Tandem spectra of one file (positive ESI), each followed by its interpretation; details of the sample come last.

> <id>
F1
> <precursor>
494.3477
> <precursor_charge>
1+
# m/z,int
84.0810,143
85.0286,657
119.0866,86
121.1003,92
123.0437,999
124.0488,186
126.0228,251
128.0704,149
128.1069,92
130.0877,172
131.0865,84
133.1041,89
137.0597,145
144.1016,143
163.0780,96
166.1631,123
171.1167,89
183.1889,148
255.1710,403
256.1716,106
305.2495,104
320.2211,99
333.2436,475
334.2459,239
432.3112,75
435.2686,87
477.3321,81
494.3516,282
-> Fragments are those of a acylcarnitine. Mass fits CAR 21:4;O2, C28H47NO6, as [M+H]+. Retention time: 5.7 min.
Peak formulas, by exact mass: m/z 84.0810 C5H10N+; m/z 85.0286 C4H5O2+; m/z 121.1003 C9H13+; m/z 123.0437 C7H7O2+; m/z 128.0704 C6H10NO2+; m/z 128.1069 C7H14NO+; m/z 137.0597 C8H9O2+; m/z 144.1016 C7H14NO2+; m/z 171.1167 C13H15+; m/z 320.2211 C19H30NO3+; m/z 333.2436 C21H33O3+; m/z 432.3112 C26H42NO4+ (C2H6O2 lost); m/z 494.3516 C28H48NO6+ (precursor)

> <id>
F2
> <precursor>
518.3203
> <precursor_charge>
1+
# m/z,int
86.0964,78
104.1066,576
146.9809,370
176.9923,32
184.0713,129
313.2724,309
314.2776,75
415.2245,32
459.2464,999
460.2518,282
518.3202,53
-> C24H50NO7P, [M+Na]+: LPC 16:0 or an isomer (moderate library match). The spectrum gives chain length, not branching or attachment site. (lysophosphatidylcholine). Retention time: 6.7 min.
Peak formulas, by exact mass: m/z 86.0964 C5H12N+; m/z 104.1066 C5H14NO+; m/z 146.9809 C2H5NaO4P+; m/z 176.9923 C3H7NaO5P+; m/z 313.2724 C19H37O3+; m/z 459.2464 C21H41NaO7P+ (C3H9N lost); m/z 518.3202 C24H50NNaO7P+ (precursor)

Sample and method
Source: Mus musculus
Mass spectrometer: maXis
Preparation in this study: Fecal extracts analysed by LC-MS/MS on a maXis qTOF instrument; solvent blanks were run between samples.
Method: maXis qTOF, LC-MS/MS
Material: feces
Treatment: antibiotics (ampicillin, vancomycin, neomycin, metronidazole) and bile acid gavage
Time: week 2, t=0
Title: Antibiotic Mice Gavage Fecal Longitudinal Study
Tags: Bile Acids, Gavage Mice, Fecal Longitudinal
